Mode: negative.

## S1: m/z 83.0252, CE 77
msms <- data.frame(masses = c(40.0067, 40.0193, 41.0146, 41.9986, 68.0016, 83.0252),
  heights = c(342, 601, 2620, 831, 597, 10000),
  annotation = c(NA, "C2H2N-", NA, "CNO-", "C2N2O-•", "precursor"))
ID: The ion is C3H3N2O-. tR 35 s.

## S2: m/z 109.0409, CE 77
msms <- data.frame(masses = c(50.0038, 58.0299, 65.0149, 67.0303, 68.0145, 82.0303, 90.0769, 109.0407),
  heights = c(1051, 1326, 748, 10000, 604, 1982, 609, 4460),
  annotation = c("C3N-", NA, "C3HN2-", "C3H3N2-", "C3H2NO-", "C4H4NO-", NA, "precursor"))
ID: C5H5N2O-; most likely C5H6N2O as [M-H]-. No structure assigned. tR 35 s.
Possible structures for C5H6N2O [M-H]- (probability): N-[(Z)-2-cyanoethenyl]acetamide, CC(=O)NC=CC#N (36%) | N-(1-cyanoethenyl)acetamide, C=C(C#N)NC(C)=O (12%) | 1-Acetylimidazole, CC(=O)n1ccnc1 (4%) | not listed (48%)

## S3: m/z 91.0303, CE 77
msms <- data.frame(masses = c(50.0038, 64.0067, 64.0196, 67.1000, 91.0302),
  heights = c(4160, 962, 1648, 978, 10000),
  annotation = c("C3N-", "C3N2-•", "C4H2N-", NA, "precursor"))
ID: C5H3N2-; most likely C5H4N2 as [M-H]-. No structure assigned. tR 35 s.
Possible structures for C5H4N2 [M-H]- (probability): Pyrrole-2-carbonitrile, N#Cc1ccc[nH]1 (8%) | 1H-pyrrole-3-carbonitrile, N#Cc1cc[nH]c1 (6%) | not listed (86%)

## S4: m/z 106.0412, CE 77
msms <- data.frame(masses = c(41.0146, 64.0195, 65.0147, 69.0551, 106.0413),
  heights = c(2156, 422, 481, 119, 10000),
  annotation = c(NA, "C4H2N-", "C3HN2-", NA, "precursor"))
ID: C5H4N3-; most likely C5H5N3 as [M-H]-. No structure assigned. tR 37 s.
Possible structures for C5H5N3 [M-H]- (probability): 5-ethynyl-1H-imidazol-2-amine, C#Cc1cnc(N)[nH]1 (11%) | CC(CC#N)=NC#N (in silico) (4%) | not listed (85%)

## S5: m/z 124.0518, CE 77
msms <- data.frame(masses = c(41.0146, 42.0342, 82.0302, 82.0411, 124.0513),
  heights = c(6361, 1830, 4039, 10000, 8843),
  annotation = c(NA, "C2H4N-", "C4H4NO-", "C3H4N3-", "precursor"))
ID: The ion is C5H6N3O-. tR 37 s.

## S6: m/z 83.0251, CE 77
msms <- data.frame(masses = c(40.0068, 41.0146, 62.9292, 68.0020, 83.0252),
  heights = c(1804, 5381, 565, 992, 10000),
  annotation = c(NA, NA, NA, "C2N2O-•", "precursor"))
ID: C3H3N2O-; most likely C3H4N2O as [M-H]-. No structure assigned. tR 39 s.
Possible structures for C3H4N2O [M-H]- (probability): N-cyanoacetamide, CC(=O)NC#N (43%) | not listed (57%)

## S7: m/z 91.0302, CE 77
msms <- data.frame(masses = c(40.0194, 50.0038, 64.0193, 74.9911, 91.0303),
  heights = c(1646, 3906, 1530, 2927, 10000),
  annotation = c(NA, "C3N-", "C4H2N-", NA, "precursor"))
ID: The ion is C5H3N2-. tR 40 s.

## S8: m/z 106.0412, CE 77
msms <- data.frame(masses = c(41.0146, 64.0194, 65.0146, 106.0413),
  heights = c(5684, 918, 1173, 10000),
  annotation = c(NA, "C4H2N-", "C3HN2-", "precursor"))
ID: C5H4N3-; most likely C5H5N3 as [M-H]-. No structure assigned. tR 40 s.
Possible structures for C5H5N3 [M-H]- (probability): 5-ethynyl-1H-imidazol-2-amine, C#Cc1cnc(N)[nH]1 (11%) | CC(CC#N)=NC#N (in silico) (4%) | not listed (85%)

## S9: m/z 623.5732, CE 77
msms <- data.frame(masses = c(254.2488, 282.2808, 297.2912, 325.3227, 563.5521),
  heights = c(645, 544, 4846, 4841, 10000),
  annotation = c("C16H32NO-", "C18H36NO-", "C18H37N2O-", "C20H41N2O-", "C36H71N2O2-"))
ID: The ion is C38H75N2O4-. tR 40 s.

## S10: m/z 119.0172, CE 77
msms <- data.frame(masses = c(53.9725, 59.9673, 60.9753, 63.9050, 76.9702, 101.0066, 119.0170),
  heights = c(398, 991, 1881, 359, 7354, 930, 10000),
  annotation = c(NA, NA, "CHOS-", NA, "CHO2S-", "C4H5OS-", "precursor"))
ID: Best ion formula, uncertain: C4H7O2S-. Class: Sulfonyls. tR 40 s.

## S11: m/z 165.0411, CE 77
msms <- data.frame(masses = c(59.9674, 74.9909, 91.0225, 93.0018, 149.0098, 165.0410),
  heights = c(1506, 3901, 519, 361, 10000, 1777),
  annotation = c(NA, "C2H3OS-", "C3H7OS-", NA, "C5H9OS2-", "precursor"))
ID: Best formula C6H14OS2 as [M-H]-; not identified further. tR 41 s.

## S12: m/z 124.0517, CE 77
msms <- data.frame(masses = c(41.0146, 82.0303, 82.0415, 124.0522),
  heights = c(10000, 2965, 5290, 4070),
  annotation = c(NA, "C4H4NO-", "C3H4N3-", "precursor"))
ID: The ion is C5H6N3O-. tR 42 s.

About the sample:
Acquired on: Thermo Orbitrap Exploris 240
Sample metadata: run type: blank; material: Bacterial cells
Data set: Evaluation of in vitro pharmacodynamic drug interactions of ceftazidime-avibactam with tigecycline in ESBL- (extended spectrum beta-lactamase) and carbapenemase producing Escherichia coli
